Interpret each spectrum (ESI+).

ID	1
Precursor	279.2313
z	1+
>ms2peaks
[79.0544,7%] (C6H7+)
[81.0700,95%] (C6H9+)
[83.0857,6%] (C6H11+)
[91.0544,3%]
[93.0700,9%] (C7H9+)
[95.0856,100%] (C7H11+)
[97.1011,4%]
[105.0697,4%]
[107.0854,10%] (C8H11+)
[109.1012,35%] (C8H13+)
[119.0854,4%]
[121.1013,11%] (C9H13+)
[123.1169,25%] (C9H15+)
[131.0856,7%] (C10H11+)
[133.1011,5%] (C10H13+)
[135.1168,9%] (C10H15+)
[137.1326,18%] (C10H17+)
[145.1012,5%] (C11H13+)
[147.1165,5%] (C11H15+)
[149.0234,54%]
[149.0959,4%]
[149.1326,7%] (C11H17+)
[151.1481,6%] (C11H19+)
[159.1170,8%]
[163.1481,5%] (C12H19+)
[173.1327,11%]
[177.1273,4%] (C12H17O+)
[187.1482,6%]
[191.1428,3%]
[195.1382,4%] (C12H19O2+)
[209.1542,5%] (C13H21O2+)
[219.0572,4%]
[223.1694,4%]
[243.2116,4%]
[261.2206,4%] (C18H29O+)
[279.2314,30%] (C18H31O2+ precursor)
ID: The ion is C18H31O2+. tR 5.5 min.

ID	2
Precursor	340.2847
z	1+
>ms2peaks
[79.0545,5%] (C6H7+)
[81.0338,3%]
[81.0701,8%] (C6H9+)
[83.0494,2%]
[83.0857,3%]
[91.0542,3%]
[93.0699,10%] (C7H9+)
[95.0492,7%] (C6H7O+)
[95.0857,5%] (C7H11+)
[97.1013,3%]
[105.0699,6%] (C8H9+)
[107.0855,8%] (C8H11+)
[109.1011,3%]
[119.0856,4%]
[121.1013,4%] (C9H13+)
[125.0961,4%] (C8H13O+)
[133.1012,5%] (C10H13+)
[135.1168,6%] (C10H15+)
[147.1168,6%] (C11H15+)
[149.1326,6%] (C11H17+)
[151.1118,15%] (C10H15O+)
[153.0905,2%]
[161.1324,10%] (C12H17+)
[163.1480,4%]
[171.1165,4%]
[173.1322,2%]
[175.1481,3%]
[185.1325,3%]
[207.1377,3%]
[221.1534,2%]
[231.2111,3%]
[241.1955,6%] (C18H25+)
[249.2217,2%]
[259.2057,5%] (C18H27O+)
[277.2159,100%] (C18H29O2+)
[295.2267,8%] (C18H31O3+)
ID: Likely formula C20H34O3 ([M+NH4]+, ion C20H38NO3+). tR 5.3 min.

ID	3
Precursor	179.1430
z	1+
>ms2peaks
[79.0544,41%] (C6H7+)
[81.0335,8%] (C5H5O+)
[81.0700,68%] (C6H9+)
[83.0493,21%] (C5H7O+)
[83.0857,19%] (C6H11+)
[85.0647,2%] (C5H9O+)
[91.0543,33%] (C7H7+)
[93.0699,33%] (C7H9+)
[95.0492,9%] (C6H7O+)
[95.0855,59%] (C7H11+)
[97.0648,30%] (C6H9O+)
[97.1012,4%] (C7H13+)
[99.0802,4%] (C6H11O+)
[105.0699,24%] (C8H9+)
[107.0857,9%] (C8H11+)
[109.0647,7%] (C7H9O+)
[109.1011,13%] (C8H13+)
[111.0806,9%] (C7H11O+)
[113.0960,15%] (C7H13O+)
[119.0855,39%] (C9H11+)
[121.1012,7%] (C9H13+)
[123.0801,4%] (C8H11O+)
[133.1012,30%] (C10H13+)
[135.1169,12%] (C10H15+)
[151.0586,2%]
[161.1325,35%] (C12H17+)
[179.1430,100%] (C12H19O+ precursor)
ID: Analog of Perillaldehyde (C=C(C)C1CC=C(C=O)CC1); mass difference +28.0313, +C2H4. That gives C12H18O ([M+H]+). The scaffold is a hypothesis. tR 5.3 min.

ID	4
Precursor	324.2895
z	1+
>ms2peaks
[79.0543,11%] (C6H7+)
[81.0700,66%] (C6H9+)
[83.0858,16%] (C6H11+)
[85.0647,2%]
[91.0542,9%] (C7H7+)
[93.0700,13%] (C7H9+)
[95.0856,64%] (C7H11+)
[97.0650,7%] (C6H9O+)
[97.1011,11%] (C7H13+)
[98.0602,2%]
[105.0701,10%] (C8H9+)
[107.0854,13%] (C8H11+)
[109.1012,36%] (C8H13+)
[119.0856,10%] (C9H11+)
[121.1010,14%] (C9H13+)
[123.1169,15%] (C9H15+)
[125.0960,2%]
[133.1010,12%] (C10H13+)
[135.1168,9%] (C10H15+)
[137.0966,2%]
[137.1327,8%] (C10H17+)
[147.1171,10%] (C11H15+)
[149.1324,6%] (C11H17+)
[151.1485,3%] (C11H19+)
[161.1325,8%] (C12H17+)
[163.1483,7%] (C12H19+)
[165.1642,2%]
[172.1334,2%]
[175.1484,6%] (C13H19+)
[179.1792,2%]
[208.1785,2%]
[245.2263,14%] (C18H29+)
[263.2366,12%] (C18H31O+)
[306.2783,35%] (C20H36NO+)
[307.2622,34%] (C20H35O2+)
[324.2899,100%] (C20H38NO2+ precursor)
ID: The ion is C20H38NO2+. tR 5.4 min.

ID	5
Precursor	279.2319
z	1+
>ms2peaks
[79.0544,8%] (C6H7+)
[81.0700,65%] (C6H9+)
[83.0857,8%] (C6H11+)
[85.1012,28%] (C6H13+)
[86.0963,5%]
[91.0543,11%] (C7H7+)
[93.0699,12%] (C7H9+)
[95.0855,64%] (C7H11+)
[97.1011,5%] (C7H13+)
[99.0804,24%] (C6H11O+)
[105.0699,6%] (C8H9+)
[107.0855,11%] (C8H11+)
[109.1011,26%] (C8H13+)
[113.0960,28%] (C7H13O+)
[119.0854,6%] (C9H11+)
[121.1011,12%] (C9H13+)
[123.1168,17%] (C9H15+)
[131.0853,7%] (C10H11+)
[133.1011,18%] (C10H13+)
[135.1167,9%] (C10H15+)
[137.1324,14%] (C10H17+)
[145.1011,4%] (C11H13+)
[147.1168,17%] (C11H15+)
[149.1325,11%] (C11H17+)
[151.1117,5%] (C10H15O+)
[151.1482,7%] (C11H19+)
[163.1116,4%] (C11H15O+)
[163.1483,6%] (C12H19+)
[165.1273,9%] (C11H17O+)
[167.1431,4%] (C11H19O+)
[173.1321,9%]
[181.1582,5%] (C12H21O+)
[209.1537,5%] (C13H21O2+)
[243.2102,9%] (C18H27+)
[261.2207,14%] (C18H29O+)
[279.2312,100%] (C18H31O2+ precursor)
ID: The ion is C18H31O2+. tR 4.8 min.

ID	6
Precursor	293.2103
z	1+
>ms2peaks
[79.0544,2%] (C6H7+)
[81.0337,5%]
[81.0700,5%] (C6H9+)
[91.0545,3%] (C7H7+)
[93.0701,6%] (C7H9+)
[95.0491,14%] (C6H7O+)
[95.0855,6%] (C7H11+)
[99.0803,9%] (C6H11O+)
[105.0699,3%] (C8H9+)
[107.0854,2%] (C8H11+)
[109.1013,3%] (C8H13+)
[119.0856,5%] (C9H11+)
[121.1013,3%] (C9H13+)
[131.0855,3%] (C10H11+)
[133.1011,3%] (C10H13+)
[135.1169,3%] (C10H15+)
[137.0962,4%] (C9H13O+)
[141.0908,3%]
[145.1015,3%] (C11H13+)
[149.0963,3%] (C10H13O+)
[151.1118,100%] (C10H15O+)
[159.1167,6%] (C12H15+)
[161.0962,3%] (C11H13O+)
[163.1118,5%] (C11H15O+)
[165.1274,4%] (C11H17O+)
[177.1274,12%] (C12H17O+)
[191.1433,2%] (C13H19O+)
[223.1333,5%] (C13H19O3+)
[229.1958,2%]
[247.2055,2%] (C17H27O+)
[257.1902,4%] (C18H25O+)
[275.2003,14%] (C18H27O2+)
[293.2107,76%] (C18H29O3+ precursor)
ID: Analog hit: FA 18:3;O | [M+H-H2O]+ | delta +15.9949 | +O. That gives C18H29O3+. The formula is firmer than the structure. tR 5.1 min.

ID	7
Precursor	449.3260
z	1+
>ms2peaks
[79.0544,5%] (C6H7+)
[81.0701,10%] (C6H9+)
[83.0858,4%]
[86.0965,4%]
[91.0543,2%]
[93.0699,6%] (C7H9+)
[95.0855,7%] (C7H11+)
[97.1011,7%] (C7H13+)
[105.0699,5%] (C8H9+)
[107.0854,5%] (C8H11+)
[109.1011,6%] (C8H13+)
[117.0703,2%]
[119.0855,6%] (C9H11+)
[121.1008,4%] (C9H13+)
[125.0960,7%] (C8H13O+)
[131.0853,6%] (C10H11+)
[133.1012,6%] (C10H13+)
[135.1171,2%]
[145.1012,4%]
[147.1165,5%] (C11H15+)
[159.1171,2%]
[171.1167,4%] (C13H15+)
[173.1323,7%] (C13H17+)
[185.1318,4%]
[261.2206,6%] (C18H29O+)
[289.2164,4%] (C19H29O2+)
[395.2933,8%] (C27H39O2+)
[403.1240,4%]
[413.3051,17%] (C27H41O3+)
[426.1396,5%]
[431.3157,100%] (C27H43O4+)
[449.3260,22%] (C27H45O5+ precursor)
ID: The ion is C27H45O5+. tR 5.1 min.

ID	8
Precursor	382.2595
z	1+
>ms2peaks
[81.0697,4%]
[93.0698,5%] (C7H9+)
[95.0858,8%] (C7H11+)
[97.0645,7%] (C6H9O+)
[97.1014,5%] (C7H13+)
[105.0700,5%] (C8H9+)
[106.0498,40%] (C3H8NO3+)
[107.0856,8%] (C8H11+)
[109.1011,6%] (C8H13+)
[116.0744,4%]
[121.1017,6%] (C9H13+)
[135.1167,6%] (C10H15+)
[147.1158,4%]
[161.1328,5%] (C12H17+)
[165.1273,7%] (C11H17O+)
[171.1174,6%] (C13H15+)
[175.1484,5%] (C13H19+)
[181.1227,5%] (C11H17O2+)
[203.9808,4%]
[207.1385,5%] (C13H19O2+)
[231.2102,9%] (C17H27+)
[241.1944,9%] (C18H25+)
[249.2213,20%] (C17H29O+)
[259.2060,29%] (C18H27O+)
[277.2157,100%] (C18H29O2+)
[318.2411,7%] (C20H32NO2+)
[336.2527,4%] (C20H34NO3+)
[336.7627,4%]
[337.2361,6%] (C20H33O4+)
[364.2491,56%] (C21H34NO4+)
[382.2581,8%] (C21H36NO5+ precursor)
ID: Likely formula C21H35NO5 ([M+H]+, ion C21H36NO5+). tR 4.6 min.

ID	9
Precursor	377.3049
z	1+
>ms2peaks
[79.0545,4%] (C6H7+)
[80.9481,2%]
[81.0701,8%] (C6H9+)
[83.0854,3%] (C6H11+)
[91.0542,2%] (C7H7+)
[93.0697,6%] (C7H9+)
[95.0607,3%]
[95.0857,9%] (C7H11+)
[97.1012,4%] (C7H13+)
[99.0804,21%] (C6H11O+)
[105.0699,3%] (C8H9+)
[107.0859,3%] (C8H11+)
[109.1013,10%] (C8H13+)
[119.0858,4%] (C9H11+)
[121.1012,3%] (C9H13+)
[123.1169,3%] (C9H15+)
[125.0959,8%] (C8H13O+)
[133.1007,2%] (C10H13+)
[145.1014,3%] (C11H13+)
[147.1165,3%] (C11H15+)
[151.1229,3%]
[161.1330,3%] (C12H17+)
[163.1477,2%] (C12H19+)
[165.1275,21%] (C11H17O+)
[173.1330,3%] (C13H17+)
[221.1906,15%] (C15H25O+)
[237.1493,2%] (C14H21O3+)
[243.2118,3%] (C18H27+)
[247.2058,2%] (C17H27O+)
[261.2210,27%] (C18H29O+)
[293.2107,8%] (C18H29O3+)
[303.2311,3%] (C20H31O2+)
[321.2873,2%]
[341.2082,4%]
[359.2953,27%] (C24H39O2+)
[377.3058,100%] (C24H41O3+ precursor)
ID: The ion is C24H41O3+. tR 5.4 min.

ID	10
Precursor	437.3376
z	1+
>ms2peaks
[81.0699,7%] (C6H9+)
[83.0856,3%]
[95.0855,15%] (C7H11+)
[97.1012,5%] (C7H13+)
[98.9840,3%]
[105.0236,3%]
[109.1011,5%] (C8H13+)
[135.1170,6%] (C10H15+)
[147.9039,3%]
[149.1324,4%]
[151.9384,3%]
[155.0104,14%]
[191.8453,3%]
[299.7327,4%]
[302.7155,3%]
[334.3103,100%] (C22H40NO+)
[339.2875,6%]
[362.3057,23%] (C23H40NO2+)
ID: Likely formula C25H44N2O4 ([M+H]+, ion C25H45N2O4+). Likely class: Carboxylic acids and derivatives. tR 5.5 min.
Ranked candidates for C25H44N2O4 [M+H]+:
- CCCCCC=CCC=CCCCCCCCC(=O)NC(C(=O)NCC(=O)O)C(C)C (in silico), p=0.15
- not listed, p=0.85

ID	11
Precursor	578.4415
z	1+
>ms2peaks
[81.0700,23%] (C6H9+)
[83.0855,15%] (C6H11+)
[84.0805,6%] (C5H10N+)
[91.9247,4%]
[93.0700,4%] (C7H9+)
[95.0854,20%] (C7H11+)
[97.1013,4%]
[102.0912,23%] (C5H12NO+)
[106.0495,4%] (C3H8NO3+)
[107.0854,5%] (C8H11+)
[109.1011,17%] (C8H13+)
[119.0853,4%]
[121.1002,4%] (C9H13+)
[123.1167,28%] (C9H15+)
[293.0640,4%]
[307.2617,17%] (C20H35O2+)
[364.3207,100%] (C23H42NO2+)
[365.9852,4%]
ID: Best ion formula, uncertain: C34H60NO6+. tR 5.5 min.

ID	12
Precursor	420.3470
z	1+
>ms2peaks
[81.0700,8%] (C6H9+)
[83.0856,6%] (C6H11+)
[93.0702,2%]
[95.0855,10%] (C7H11+)
[97.1011,2%]
[105.0699,33%] (C8H9+)
[109.1013,5%] (C8H13+)
[120.0809,6%] (C8H10N+)
[121.1013,2%]
[144.0812,2%]
[146.0967,3%]
[164.1071,100%] (C10H14NO+)
[252.2688,10%] (C17H34N+)
[254.2843,6%] (C17H36N+)
[264.2699,8%] (C18H34N+)
[270.2790,14%] (C17H36NO+)
[282.2787,73%] (C18H36NO+)
[300.2891,90%] (C18H38NO2+)
[384.3277,2%]
[402.3380,8%] (C26H44NO2+)
[420.3484,89%] (C26H46NO3+ precursor)
ID: Likely formula C26H45NO3 ([M+H]+, ion C26H46NO3+). tR 5.4 min.

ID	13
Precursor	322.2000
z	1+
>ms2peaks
[81.0699,11%] (C6H9+)
[91.0542,10%] (C7H7+)
[93.0698,10%] (C7H9+)
[95.0856,21%] (C7H11+)
[97.1011,3%]
[105.0701,17%] (C8H9+)
[107.0487,7%] (C7H7O+)
[107.0856,14%] (C8H11+)
[109.1009,13%] (C8H13+)
[119.0857,22%] (C9H11+)
[121.0650,2%]
[121.1011,2%]
[133.1013,21%] (C10H13+)
[147.1165,20%] (C11H15+)
[161.1326,18%] (C12H17+)
[189.1639,85%] (C14H21+)
[199.1473,4%]
[217.1589,100%] (C15H21O+)
[317.9762,2%]
[322.2004,10%] (C18H28NO4+ precursor)
ID: The ion is C18H28NO4+. tR 4.6 min.

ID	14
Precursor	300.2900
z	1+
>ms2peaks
[79.0544,10%] (C6H7+)
[81.0699,18%] (C6H9+)
[83.0856,10%] (C6H11+)
[86.0600,3%]
[93.0700,13%] (C7H9+)
[95.0855,21%] (C7H11+)
[97.1012,6%] (C7H13+)
[100.0756,3%]
[107.0854,11%] (C8H11+)
[109.1011,14%] (C8H13+)
[114.0912,3%]
[121.1010,19%] (C9H13+)
[123.1166,3%]
[135.1168,10%] (C10H15+)
[149.1328,2%]
[247.2420,2%]
[252.2680,2%]
[264.2679,10%] (C18H34N+)
[270.2788,2%]
[282.2785,100%] (C18H36NO+)
[300.2890,57%] (C18H38NO2+ precursor)
ID: The ion is C18H38NO2+. tR 4.9 min.

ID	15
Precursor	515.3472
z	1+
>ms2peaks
[120.0808,100%] (C8H10N+)
[122.0963,4%]
[193.1197,4%]
[235.1077,4%]
[382.3096,14%] (C26H40NO+)
ID: Likely formula C30H46N2O5 ([M+H]+, ion C30H47N2O5+). Likely class: Carboxylic acids and derivatives. tR 5.5 min.
Ranked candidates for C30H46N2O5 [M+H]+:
- CCCCCC=CCC=CCCCCCCCC(=O)NC(Cc1ccccc1)C(=O)NC(CO)C(=O)O (in silico), p=0.11
- CCCCCC=CCC=CCCCCCCCC(=O)NC(CO)C(=O)NC(Cc1ccccc1)C(=O)O (in silico), p=0.07
- not listed, p=0.82

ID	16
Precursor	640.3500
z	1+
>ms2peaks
[79.0545,6%] (C6H7+)
[80.0497,3%]
[81.0700,15%] (C6H9+)
[83.0856,5%] (C6H11+)
[86.0602,3%]
[91.0543,4%] (C7H7+)
[92.0495,4%] (C6H6N+)
[93.0700,5%] (C7H9+)
[94.0654,4%]
[95.0491,4%] (C6H7O+)
[95.0855,11%] (C7H11+)
[97.1010,3%]
[106.0652,12%] (C7H8N+)
[107.0855,3%]
[109.1012,5%] (C8H13+)
[110.0600,3%]
[121.1014,4%]
[122.0600,29%] (C7H8NO+)
[123.1166,3%]
[124.0757,3%]
[134.0599,6%] (C8H8NO+)
[135.1169,3%]
[140.0706,16%] (C7H10NO2+)
[152.0706,20%] (C8H10NO2+)
[170.0811,8%] (C8H12NO3+)
[188.0916,41%] (C8H14NO4+)
[206.1023,5%] (C8H16NO5+)
[220.0372,19%] (C7H11NO5P+)
[276.0623,5%] (C10H15NO6P+)
[294.0729,4%] (C10H17NO7P+)
[337.2734,100%] (C21H37O3+)
[538.2932,25%] (C28H45NO7P+)
[556.3031,33%] (C28H47NO8P+)
[568.3050,3%]
[586.3136,5%] (C29H49NO9P+)
[604.3270,4%] (C29H51NO10P+)
ID: Likely formula C29H54NO12P ([M+H]+, ion C29H55NO12P+). tR 4.9 min.
Ranked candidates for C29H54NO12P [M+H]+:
- CCCCCC=CCC=CCCCCCCCC(=O)OCC(O)COP(=O)(O)OCCNCC1(O)OCC(O)C(O)C1O, p=0.39
- CCCCCC=CCC=CCCCCCCCC(=O)OC(CO)COP(=O)(O)OCCNCC1(O)OCC(O)C(O)C1O, p=0.27
- Hexosyl LPE 18:2, CCCCCC=CCC=CCCCCCCCC(=O)OC(CO)COP(=O)(O)OCCNC1OC(CO)C(O)C(O)C1O, p=0.06
- not listed, p=0.28

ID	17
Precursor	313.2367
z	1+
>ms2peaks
[79.0544,40%] (C6H7+)
[81.0700,93%] (C6H9+)
[83.0857,29%] (C6H11+)
[91.0542,27%] (C7H7+)
[93.0699,77%] (C7H9+)
[95.0855,95%] (C7H11+)
[97.0650,17%] (C6H9O+)
[97.1010,13%]
[105.0698,19%] (C8H9+)
[107.0855,67%] (C8H11+)
[109.1013,44%] (C8H13+)
[111.0805,17%]
[115.0754,18%]
[119.0856,31%] (C9H11+)
[121.1012,73%] (C9H13+)
[123.0805,15%]
[123.1171,14%]
[131.0856,26%] (C10H11+)
[133.1012,33%] (C10H13+)
[135.1168,68%] (C10H15+)
[145.1012,20%]
[147.1170,39%] (C11H15+)
[149.1326,54%] (C11H17+)
[159.1171,20%] (C12H15+)
[161.1324,23%] (C12H17+)
[163.1485,20%]
[171.1162,14%] (C13H15+)
[173.1325,70%]
[185.1326,12%]
[187.1481,29%]
[189.1634,16%]
[191.1433,23%]
[209.1534,28%]
[241.1948,14%] (C18H25+)
[259.2052,23%] (C18H27O+)
[277.2157,100%] (C18H29O2+)
ID: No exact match. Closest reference: PGE1 alcohol, CCCCCC(O)C=CC1C(O)CC(=O)C1CCCCCCCO ([M+H]+ 341.2686), shifted by -28.0313 (-C2H4). Likely C18H32O4, observed as [M+H]+. Treat the relationship as a lead only. tR 4.6 min.

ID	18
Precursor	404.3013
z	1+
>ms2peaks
[81.0700,12%] (C6H9+)
[83.0856,3%]
[88.0393,13%] (C3H6NO2+)
[95.0855,6%] (C7H11+)
[106.0498,100%] (C3H8NO3+)
[109.1014,5%] (C8H13+)
[123.1167,3%]
[133.1008,3%]
[230.2935,3%]
[245.2271,3%]
[263.2366,4%]
[279.2782,2%]
[331.0422,3%]
[340.2810,3%]
[368.2787,23%] (C21H38NO4+)
[386.2911,4%]
ID: Likely formula C21H41NO6 ([M+H]+, ion C21H42NO6+). Likely class: Carboxylic acids and derivatives. tR 4.5 min.
Ranked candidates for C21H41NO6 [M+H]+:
- 2-(9,10-dihydroxyoctadecanoylamino)-3-hydroxypropanoic acid, CCCCCCCCC(O)C(O)CCCCCCCC(=O)NC(CO)C(=O)O, p=0.49
- not listed, p=0.51

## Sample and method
Species: Zea mays, Bacillus subtilis
MS platform: Q-Exactive
Preparation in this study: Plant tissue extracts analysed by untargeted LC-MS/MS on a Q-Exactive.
Material: seed
Time: time point T1
Study: Corn Time Laps II
